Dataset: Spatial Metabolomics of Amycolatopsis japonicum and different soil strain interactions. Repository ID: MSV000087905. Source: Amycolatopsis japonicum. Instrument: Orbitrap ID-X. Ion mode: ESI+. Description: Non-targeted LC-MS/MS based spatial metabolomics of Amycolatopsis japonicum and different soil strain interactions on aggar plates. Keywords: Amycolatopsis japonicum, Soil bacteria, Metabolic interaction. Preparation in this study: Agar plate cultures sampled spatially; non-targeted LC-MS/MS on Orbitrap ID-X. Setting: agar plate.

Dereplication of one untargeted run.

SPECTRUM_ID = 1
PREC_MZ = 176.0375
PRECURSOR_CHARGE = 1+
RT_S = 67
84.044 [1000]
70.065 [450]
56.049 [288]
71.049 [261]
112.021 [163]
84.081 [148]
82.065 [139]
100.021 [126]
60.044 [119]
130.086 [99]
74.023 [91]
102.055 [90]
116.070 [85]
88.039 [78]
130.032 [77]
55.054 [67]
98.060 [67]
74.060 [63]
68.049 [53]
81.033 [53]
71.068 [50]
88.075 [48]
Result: Composition C6H10NO3S+; not identified further. (p = 0.96).
Assigned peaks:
- 130.032 C5H8NOS+ (loss of CH2O2)
- 116.070 C5H10NO2+ (loss of COS)
- 112.021 C5H6NS+ (loss of CH2O2 + H2O)
- 102.055 C4H8NO2+ (loss of C2H2OS)
- 100.021 C4H6NS+ (loss of C2H4O3)
- 98.060 C5H8NO+ (loss of CH2O2S)
- 88.075 C4H10NO+ (loss of C2O2S)
- 88.039 C3H6NO2+ (loss of C3H4OS)
- 84.081 C5H10N+ (loss of CO3S)
- 84.044 C4H6NO+ (loss of C2H4O2S)
- 82.065 C5H8N+ (loss of CH2O3S)
- 81.033 C5H5O+ (loss of CH5NO2S)
- 74.060 C3H8NO+
- 74.023 C2H4NO2+
- 71.049 C4H7O+
- 70.065 C4H8N+
- 68.049 C4H6N+
- 60.044 C2H6NO+
- 56.049 C3H6N+
- 55.054 C4H7+

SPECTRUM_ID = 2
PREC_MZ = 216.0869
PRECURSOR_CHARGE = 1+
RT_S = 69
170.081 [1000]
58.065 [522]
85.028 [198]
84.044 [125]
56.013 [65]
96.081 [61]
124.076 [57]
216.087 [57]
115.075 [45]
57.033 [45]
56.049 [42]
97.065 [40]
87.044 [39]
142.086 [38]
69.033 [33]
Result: Composition C9H14NO5+; not identified further. (p = 1.00).
Assigned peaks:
- 216.087 C9H14NO5+ (precursor)
- 170.081 C8H12NO3+ (loss of CH2O2)
- 124.076 C7H10NO+ (loss of C2H4O4)
- 115.075 C6H11O2+
- 97.065 C6H9O+
- 96.081 C6H10N+
- 85.028 C4H5O2+
- 84.044 C4H6NO+
- 58.065 C3H8N+
- 57.033 C3H5O+
- 56.049 C3H6N+
- 56.013 C2H2NO+

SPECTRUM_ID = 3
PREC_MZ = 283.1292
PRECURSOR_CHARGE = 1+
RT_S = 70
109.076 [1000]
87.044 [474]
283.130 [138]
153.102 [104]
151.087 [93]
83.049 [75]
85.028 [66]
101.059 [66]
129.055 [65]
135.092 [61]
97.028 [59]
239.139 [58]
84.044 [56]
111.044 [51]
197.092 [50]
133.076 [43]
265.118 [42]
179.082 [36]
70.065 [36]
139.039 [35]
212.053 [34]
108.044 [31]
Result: Ion formula probably C13H19N2O5+. (p = 0.81).
Assigned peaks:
- 283.130 C13H19N2O5+ (precursor)
- 265.118 C13H17N2O4+ (loss of H2O)
- 239.139 C12H19N2O3+ (loss of CO2)
- 197.092 C9H13N2O3+ (loss of C4H6O2)
- 153.102 C8H13N2O+
- 151.087 C8H11N2O+
- 135.092 C8H11N2+
- 133.076 C8H9N2+
- 129.055 C6H9O3+
- 111.044 C6H7O2+
- 109.076 C6H9N2+
- 101.059 C5H9O2+
- 97.028 C5H5O2+
- 87.044 C4H7O2+
- 85.028 C4H5O2+
- 84.044 C4H6NO+
- 83.049 C5H7O+

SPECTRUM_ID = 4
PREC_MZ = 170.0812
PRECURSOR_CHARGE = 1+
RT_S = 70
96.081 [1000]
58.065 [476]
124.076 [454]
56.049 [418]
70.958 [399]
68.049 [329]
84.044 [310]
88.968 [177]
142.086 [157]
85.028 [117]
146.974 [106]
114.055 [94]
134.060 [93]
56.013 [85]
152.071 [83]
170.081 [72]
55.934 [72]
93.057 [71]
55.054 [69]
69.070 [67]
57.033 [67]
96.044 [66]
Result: Composition C8H12NO3+; not identified further. (p = 0.99) May be an in-source fragment of 2.
Assigned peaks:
- 170.081 C8H12NO3+ (precursor)
- 152.071 C8H10NO2+ (loss of H2O)
- 142.086 C7H12NO2+ (loss of CO)
- 134.060 C8H8NO+ (loss of 2 H2O)
- 124.076 C7H10NO+ (loss of CH2O2)
- 114.055 C5H8NO2+ (loss of C3H4O)
- 96.081 C6H10N+ (loss of C2H2O3)
- 96.044 C5H6NO+ (loss of C3H6O2)
- 85.028 C4H5O2+ (loss of C4H7NO)
- 84.044 C4H6NO+ (loss of C4H6O2)
- 69.070 C5H9+
- 68.049 C4H6N+
- 58.065 C3H8N+
- 57.033 C3H5O+
- 56.049 C3H6N+
- 56.013 C2H2NO+
- 55.054 C4H7+

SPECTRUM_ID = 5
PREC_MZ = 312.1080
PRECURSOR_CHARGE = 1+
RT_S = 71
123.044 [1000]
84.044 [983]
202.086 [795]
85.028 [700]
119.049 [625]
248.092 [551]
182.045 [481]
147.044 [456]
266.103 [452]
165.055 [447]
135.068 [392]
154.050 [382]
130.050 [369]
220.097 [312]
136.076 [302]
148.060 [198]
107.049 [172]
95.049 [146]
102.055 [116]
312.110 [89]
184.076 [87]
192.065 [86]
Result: C14H18NO7+; most likely C14H17NO7 as [M+H]+. No structure assigned. Class: Carboxylic acids and derivatives. (p = 0.97).
Assigned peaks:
- 312.110 C14H18NO7+ (precursor)
- 266.103 C13H16NO5+ (loss of CH2O2)
- 248.092 C13H14NO4+ (loss of CH2O2 + H2O)
- 220.097 C12H14NO3+ (loss of C2H4O4)
- 202.086 C12H12NO2+
- 192.065 C10H10NO3+
- 184.076 C12H10NO+
- 182.045 C8H8NO4+
- 165.055 C9H9O3+
- 154.050 C7H8NO3+
- 148.060 C5H10NO4+
- 147.044 C9H7O2+
- 136.076 C8H10NO+
- 135.068 C8H9NO+•
- 130.050 C5H8NO3+
- 123.044 C7H7O2+
- 119.049 C8H7O+
- 107.049 C7H7O+
- 102.055 C4H8NO2+
- 95.049 C6H7O+
- 85.028 C4H5O2+
- 84.044 C4H6NO+
Structure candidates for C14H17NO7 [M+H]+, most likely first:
- O=C(O)CCC(NC(Cc1ccc(O)cc1)C(=O)O)C(=O)O: 15%
- something else: 85%

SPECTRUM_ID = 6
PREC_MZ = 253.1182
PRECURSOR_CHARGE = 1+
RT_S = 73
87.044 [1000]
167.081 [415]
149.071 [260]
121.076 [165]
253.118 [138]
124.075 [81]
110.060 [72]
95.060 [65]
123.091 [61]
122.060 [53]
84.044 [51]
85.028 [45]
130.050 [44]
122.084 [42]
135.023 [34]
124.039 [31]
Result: Composition C12H17N2O4+; not identified further. (p = 0.99).
Assigned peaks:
- 253.118 C12H17N2O4+ (precursor)
- 167.081 C8H11N2O2+ (loss of C4H6O2)
- 149.071 C8H9N2O+
- 130.050 C5H8NO3+
- 124.075 C7H10NO+
- 123.091 C7H11N2+
- 122.060 C7H8NO+
- 121.076 C7H9N2+
- 110.060 C6H8NO+
- 95.060 C5H7N2+
- 87.044 C4H7O2+
- 85.028 C4H5O2+
- 84.044 C4H6NO+

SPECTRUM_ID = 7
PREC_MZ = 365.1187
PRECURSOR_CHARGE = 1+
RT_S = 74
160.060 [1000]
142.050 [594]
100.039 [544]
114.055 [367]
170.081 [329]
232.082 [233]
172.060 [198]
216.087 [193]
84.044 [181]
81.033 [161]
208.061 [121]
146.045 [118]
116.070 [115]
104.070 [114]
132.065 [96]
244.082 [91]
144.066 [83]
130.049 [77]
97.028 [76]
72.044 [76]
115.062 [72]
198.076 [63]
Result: C13H21N2O10+; most likely C13H20N2O10 as [M+H]+. No structure assigned. (p = 0.91).
Assigned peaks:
- 244.082 C10H14NO6+
- 232.082 C9H14NO6+
- 216.087 C9H14NO5+
- 208.061 C10H10NO4+
- 198.076 C9H12NO4+
- 172.060 C7H10NO4+
- 170.081 C8H12NO3+
- 160.060 C6H10NO4+
- 146.045 C5H8NO4+
- 144.066 C6H10NO3+
- 142.050 C6H8NO3+
- 132.065 C5H10NO3+
- 130.049 C5H8NO3+
- 116.070 C5H10NO2+
- 114.055 C5H8NO2+
- 104.070 C4H10NO2+
- 100.039 C4H6NO2+
- 97.028 C5H5O2+
- 84.044 C4H6NO+
- 81.033 C5H5O+
- 72.044 C3H6NO+

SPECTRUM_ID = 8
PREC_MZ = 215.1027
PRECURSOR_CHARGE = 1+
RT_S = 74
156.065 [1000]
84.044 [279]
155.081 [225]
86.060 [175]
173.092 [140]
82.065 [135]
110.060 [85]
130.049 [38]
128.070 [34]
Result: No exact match. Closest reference: Aceglutamide, CC(=O)NC(CCC(N)=O)C(=O)O ([M+H]+ 189.0870), shifted by +26.0157 (+C2H2). That gives C9H14N2O4 ([M+H]+). Most simply C2H2 more (two carbons and a double bond), position undetermined. Treat the relationship as a lead only.
Assigned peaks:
- 173.092 C7H13N2O3+ (loss of C2H2O)
- 156.065 C7H10NO3+ (loss of C2H5NO)
- 155.081 C7H11N2O2+ (loss of C2H4O2)
- 130.049 C5H8NO3+ (loss of C4H7NO)
- 128.070 C6H10NO2+ (loss of C3H5NO2)
- 110.060 C6H8NO+
- 86.060 C4H8NO+
- 84.044 C4H6NO+
- 82.065 C5H8N+

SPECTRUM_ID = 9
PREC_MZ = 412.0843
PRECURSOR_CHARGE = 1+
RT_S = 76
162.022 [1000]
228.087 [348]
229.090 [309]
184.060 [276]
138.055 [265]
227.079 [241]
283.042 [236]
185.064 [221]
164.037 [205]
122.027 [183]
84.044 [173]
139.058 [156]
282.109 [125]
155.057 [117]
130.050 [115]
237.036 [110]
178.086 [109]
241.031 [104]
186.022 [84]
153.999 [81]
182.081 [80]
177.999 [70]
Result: C13H22N3O8S2+; most likely C13H21N3O8S2 as [M+H]+. No structure assigned. Class: Carboxylic acids and derivatives. (p = 0.99).
Assigned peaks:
- 241.031 C6H13N2O4S2+
- 186.022 C7H8NO3S+
- 185.064 C9H13O2S+
- 184.060 C8H10NO4+
- 182.081 C9H12NO3+
- 178.086 C10H12NO2+
- 177.999 C5H8NO2S2+
- 164.037 C5H10NO3S+
- 162.022 C5H8NO3S+
- 155.057 C7H9NO3+•
- 138.055 C7H8NO2+
- 130.050 C5H8NO3+
- 122.027 C3H8NO2S+
- 84.044 C4H6NO+
Structure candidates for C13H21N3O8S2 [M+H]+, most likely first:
- CC(=O)NC(CSSCC(NC(=O)CCC(N)C(=O)O)C(=O)O)C(=O)O (in silico): 10%
- something else: 90%

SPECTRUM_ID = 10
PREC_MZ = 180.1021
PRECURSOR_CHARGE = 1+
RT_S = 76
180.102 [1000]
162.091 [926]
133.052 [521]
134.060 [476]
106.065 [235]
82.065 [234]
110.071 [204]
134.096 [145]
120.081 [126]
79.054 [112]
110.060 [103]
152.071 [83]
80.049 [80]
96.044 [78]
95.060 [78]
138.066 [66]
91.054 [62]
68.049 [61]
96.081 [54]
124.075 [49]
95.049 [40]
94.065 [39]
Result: Composition C10H14NO2+; not identified further. (p = 0.99).
Assigned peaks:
- 180.102 C10H14NO2+ (precursor)
- 162.091 C10H12NO+ (loss of H2O)
- 152.071 C8H10NO2+ (loss of C2H4)
- 134.096 C9H12N+ (loss of CH2O2)
- 134.060 C8H8NO+ (loss of C2H6O)
- 133.052 C8H7NO+•
- 124.075 C7H10NO+ (loss of C3H4O)
- 120.081 C8H10N+ (loss of C2H4O2)
- 110.060 C6H8NO+ (loss of C4H6O)
- 106.065 C7H8N+ (loss of C3H6O2)
- 96.081 C6H10N+ (loss of C4H4O2)
- 96.044 C5H6NO+ (loss of C5H8O)
- 95.049 C6H7O+ (loss of C4H7NO)
- 94.065 C6H8N+ (loss of C4H6O2)
- 91.054 C7H7+ (loss of C3H7NO2)
- 82.065 C5H8N+ (loss of C5H6O2)
- 80.049 C5H6N+
- 79.054 C6H7+
- 68.049 C4H6N+

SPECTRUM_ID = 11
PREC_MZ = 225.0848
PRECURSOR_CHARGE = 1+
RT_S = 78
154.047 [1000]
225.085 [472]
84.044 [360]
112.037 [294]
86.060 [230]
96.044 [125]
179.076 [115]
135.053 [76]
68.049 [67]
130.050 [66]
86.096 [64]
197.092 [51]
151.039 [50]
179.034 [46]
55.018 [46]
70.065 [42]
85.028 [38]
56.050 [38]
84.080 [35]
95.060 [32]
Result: C8H14N2NaO4+; most likely C8H14N2O4 as [M+Na]+. No structure assigned. (p = 0.96).
Assigned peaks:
- 225.085 C8H14N2NaO4+ (precursor)
- 154.047 C5H9NNaO3+ (loss of C3H5NO)
- 151.039 C8H7O3+ (loss of H7N2NaO)
- 135.053 C5H8N2NaO+ (loss of C3H6O3)
- 130.050 C5H8NO3+ (loss of C3H6NNaO)
- 112.037 C3H7NNaO2+
- 96.044 C5H6NO+
- 86.096 C5H12N+
- 86.060 C4H8NO+
- 84.044 C4H6NO+
- 70.065 C4H8N+
- 68.049 C4H6N+
- 55.018 C3H3O+
Structure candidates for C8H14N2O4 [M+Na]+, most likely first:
- Hydroxyprolyl-Alanine, CC(NC(=O)C1CC(O)CN1)C(=O)O: 41%
- 2-[[(2S)-2-acetamidopropanoyl]amino]propanoic acid, CC(=O)NC(C)C(=O)NC(C)C(=O)O: 4%
- something else: 55%

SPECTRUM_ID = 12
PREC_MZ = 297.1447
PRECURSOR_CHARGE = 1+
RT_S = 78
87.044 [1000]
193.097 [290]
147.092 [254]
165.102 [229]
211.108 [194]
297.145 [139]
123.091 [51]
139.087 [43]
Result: Formula only (level 4): C14H20N2O5, [M+H]+.
Assigned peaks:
- 297.145 C14H21N2O5+ (precursor)
- 211.108 C10H15N2O3+ (loss of C4H6O2)
- 193.097 C10H13N2O2+
- 165.102 C9H13N2O+
- 147.092 C9H11N2+
- 139.087 C7H11N2O+
- 123.091 C7H11N2+
- 87.044 C4H7O2+

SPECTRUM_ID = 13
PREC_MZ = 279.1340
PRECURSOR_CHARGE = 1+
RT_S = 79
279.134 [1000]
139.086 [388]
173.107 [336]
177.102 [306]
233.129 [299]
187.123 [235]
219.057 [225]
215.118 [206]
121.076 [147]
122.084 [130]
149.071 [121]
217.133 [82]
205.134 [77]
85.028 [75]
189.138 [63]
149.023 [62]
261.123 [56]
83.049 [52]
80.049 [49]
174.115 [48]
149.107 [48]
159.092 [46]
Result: Ion formula probably C14H19N2O4+. (p = 0.63).
Assigned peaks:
- 279.134 C14H19N2O4+ (precursor)
- 261.123 C14H17N2O3+ (loss of H2O)
- 233.129 C13H17N2O2+ (loss of CH2O2)
- 217.133 C13H17N2O+ (loss of CH2O3)
- 215.118 C13H15N2O+ (loss of CH2O2 + H2O)
- 205.134 C12H17N2O+ (loss of C2H2O3)
- 189.138 C12H17N2+ (loss of C2H2O4)
- 187.123 C12H15N2+ (loss of C2H4O4)
- 177.102 C10H13N2O+
- 174.115 C11H14N2+•
- 173.107 C11H13N2+
- 159.092 C10H11N2+
- 149.107 C9H13N2+
- 149.071 C8H9N2O+
- 149.023 C8H5O3+
- 139.086 C7H11N2O+
- 122.084 C7H10N2+•
- 121.076 C7H9N2+
- 85.028 C4H5O2+
- 83.049 C5H7O+
- 80.049 C5H6N+

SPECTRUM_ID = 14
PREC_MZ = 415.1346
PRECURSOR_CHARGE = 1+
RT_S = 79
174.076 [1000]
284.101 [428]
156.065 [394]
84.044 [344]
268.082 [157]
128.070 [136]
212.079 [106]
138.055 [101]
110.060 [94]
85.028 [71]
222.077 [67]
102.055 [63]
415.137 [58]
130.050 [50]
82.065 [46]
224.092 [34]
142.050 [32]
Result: Ion formula probably C17H23N2O10+. (p = 0.51).
Assigned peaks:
- 415.137 C17H23N2O10+ (precursor)
- 284.101 C12H16N2O6+•
- 268.082 C12H14NO6+
- 222.077 C11H12NO4+
- 212.079 C9H12N2O4+•
- 174.076 C7H12NO4+
- 156.065 C7H10NO3+
- 138.055 C7H8NO2+
- 130.050 C5H8NO3+
- 128.070 C6H10NO2+
- 110.060 C6H8NO+
- 102.055 C4H8NO2+
- 85.028 C4H5O2+
- 84.044 C4H6NO+
- 82.065 C5H8N+

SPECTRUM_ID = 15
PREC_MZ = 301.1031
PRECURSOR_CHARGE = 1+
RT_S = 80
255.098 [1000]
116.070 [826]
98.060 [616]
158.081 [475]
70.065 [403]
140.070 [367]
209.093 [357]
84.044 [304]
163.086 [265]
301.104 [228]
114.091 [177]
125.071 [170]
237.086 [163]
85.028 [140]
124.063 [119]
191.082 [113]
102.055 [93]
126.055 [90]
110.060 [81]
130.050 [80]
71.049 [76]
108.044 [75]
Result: Composition C12H17N2O7+; not identified further. (p = 0.99).
Assigned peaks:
- 301.104 C12H17N2O7+ (precursor)
- 255.098 C11H15N2O5+ (loss of CH2O2)
- 237.086 C11H13N2O4+ (loss of CH2O2 + H2O)
- 209.093 C10H13N2O3+ (loss of C2H4O4)
- 191.082 C10H11N2O2+
- 163.086 C9H11N2O+
- 158.081 C7H12NO3+
- 140.070 C7H10NO2+
- 130.050 C5H8NO3+
- 126.055 C6H8NO2+
- 125.071 C6H9N2O+
- 124.063 C6H8N2O+•
- 116.070 C5H10NO2+
- 114.091 C6H12NO+
- 110.060 C6H8NO+
- 108.044 C6H6NO+
- 102.055 C4H8NO2+
- 98.060 C5H8NO+
- 85.028 C4H5O2+
- 84.044 C4H6NO+
- 71.049 C4H7O+
- 70.065 C4H8N+

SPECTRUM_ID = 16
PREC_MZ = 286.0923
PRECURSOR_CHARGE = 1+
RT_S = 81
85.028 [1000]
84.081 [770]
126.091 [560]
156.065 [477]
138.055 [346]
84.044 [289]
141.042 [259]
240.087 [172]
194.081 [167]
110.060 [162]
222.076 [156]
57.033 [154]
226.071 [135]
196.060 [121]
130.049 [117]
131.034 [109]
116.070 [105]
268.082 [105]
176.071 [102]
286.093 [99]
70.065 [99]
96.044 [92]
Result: Composition C12H16NO7+; not identified further. Class: Carboxylic acids and derivatives. (p = 1.00).
Assigned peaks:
- 286.093 C12H16NO7+ (precursor)
- 268.082 C12H14NO6+ (loss of H2O)
- 240.087 C11H14NO5+ (loss of CH2O2)
- 226.071 C10H12NO5+ (loss of C2H4O2)
- 222.076 C11H12NO4+ (loss of CH2O2 + H2O)
- 196.060 C9H10NO4+ (loss of C3H6O3)
- 194.081 C10H12NO3+ (loss of C2H4O4)
- 176.071 C10H10NO2+
- 156.065 C7H10NO3+
- 141.042 C6H7NO3+•
- 138.055 C7H8NO2+
- 131.034 C5H7O4+
- 130.049 C5H8NO3+
- 126.091 C7H12NO+
- 116.070 C5H10NO2+
- 110.060 C6H8NO+
- 96.044 C5H6NO+
- 85.028 C4H5O2+
- 84.081 C5H10N+
- 84.044 C4H6NO+
- 70.065 C4H8N+
- 57.033 C3H5O+

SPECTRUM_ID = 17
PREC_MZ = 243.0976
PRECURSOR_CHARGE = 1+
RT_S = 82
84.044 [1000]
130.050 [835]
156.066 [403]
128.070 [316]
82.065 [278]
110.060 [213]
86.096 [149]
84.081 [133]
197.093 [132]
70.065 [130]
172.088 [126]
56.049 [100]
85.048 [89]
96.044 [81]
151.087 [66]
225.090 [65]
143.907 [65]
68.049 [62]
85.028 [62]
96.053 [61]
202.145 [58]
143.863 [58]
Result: Composition C10H15N2O5+; not identified further. Class: Carboxylic acids and derivatives. (p = 0.98).
Assigned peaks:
- 197.093 C9H13N2O3+ (loss of CH2O2)
- 156.066 C7H10NO3+ (loss of C3H5NO2)
- 151.087 C8H11N2O+ (loss of C2H4O4)
- 130.050 C5H8NO3+
- 128.070 C6H10NO2+
- 110.060 C6H8NO+
- 96.044 C5H6NO+
- 86.096 C5H12N+
- 85.028 C4H5O2+
- 84.081 C5H10N+
- 84.044 C4H6NO+
- 82.065 C5H8N+
- 70.065 C4H8N+
- 68.049 C4H6N+
- 56.049 C3H6N+

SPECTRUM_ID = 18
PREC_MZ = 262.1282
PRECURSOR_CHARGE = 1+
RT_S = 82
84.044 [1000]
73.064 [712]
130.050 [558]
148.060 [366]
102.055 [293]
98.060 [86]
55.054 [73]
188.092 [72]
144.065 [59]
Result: C11H20NO6+; most likely C11H19NO6 as [M+H]+. No structure assigned. (p = 0.99).
Assigned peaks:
- 188.092 C8H14NO4+ (loss of C3H6O2)
- 148.060 C5H10NO4+
- 144.065 C6H10NO3+
- 130.050 C5H8NO3+
- 102.055 C4H8NO2+
- 98.060 C5H8NO+
- 84.044 C4H6NO+
- 73.064 C4H9O+
- 55.054 C4H7+

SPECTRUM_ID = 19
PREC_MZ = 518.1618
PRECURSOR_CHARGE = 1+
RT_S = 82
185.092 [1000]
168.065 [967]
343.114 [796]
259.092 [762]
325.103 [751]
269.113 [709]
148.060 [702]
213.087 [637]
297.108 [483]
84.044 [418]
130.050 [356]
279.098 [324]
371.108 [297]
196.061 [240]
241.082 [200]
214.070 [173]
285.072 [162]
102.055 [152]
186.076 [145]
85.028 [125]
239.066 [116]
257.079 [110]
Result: Composition C20H28N3O13+; not identified further. This ion alone may not settle the call. (p = 0.92).
Assigned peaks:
- 371.108 C15H19N2O9+
- 343.114 C14H19N2O8+
- 325.103 C14H17N2O7+
- 297.108 C13H17N2O6+
- 285.072 C11H13N2O7+
- 279.098 C13H15N2O5+
- 269.113 C12H17N2O5+
- 259.092 C10H15N2O6+
- 257.079 C13H11N3O3+•
- 241.082 C10H13N2O5+
- 239.066 C10H11N2O5+
- 214.070 C9H12NO5+
- 213.087 C9H13N2O4+
- 196.061 C9H10NO4+
- 186.076 C8H12NO4+
- 185.092 C8H13N2O3+
- 168.065 C8H10NO3+
- 148.060 C5H10NO4+
- 130.050 C5H8NO3+
- 102.055 C4H8NO2+
- 85.028 C4H5O2+
- 84.044 C4H6NO+

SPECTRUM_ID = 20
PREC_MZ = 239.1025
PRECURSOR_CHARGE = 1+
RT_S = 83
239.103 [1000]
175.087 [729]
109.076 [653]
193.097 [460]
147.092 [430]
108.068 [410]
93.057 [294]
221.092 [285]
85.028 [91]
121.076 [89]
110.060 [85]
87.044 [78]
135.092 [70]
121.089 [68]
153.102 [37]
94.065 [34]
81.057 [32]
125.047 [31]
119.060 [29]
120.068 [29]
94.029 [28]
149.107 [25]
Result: Composition C11H15N2O4+; not identified further. (p = 1.00).
Assigned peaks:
- 239.103 C11H15N2O4+ (precursor)
- 221.092 C11H13N2O3+ (loss of H2O)
- 193.097 C10H13N2O2+ (loss of CH2O2)
- 175.087 C10H11N2O+ (loss of CH2O2 + H2O)
- 153.102 C8H13N2O+ (loss of C3H2O3)
- 147.092 C9H11N2+ (loss of C2H4O4)
- 135.092 C8H11N2+
- 121.076 C7H9N2+
- 119.060 C7H7N2+
- 110.060 C6H8NO+
- 109.076 C6H9N2+
- 108.068 C6H8N2+•
- 94.065 C6H8N+
- 93.057 C6H7N+•
- 87.044 C4H7O2+
- 85.028 C4H5O2+
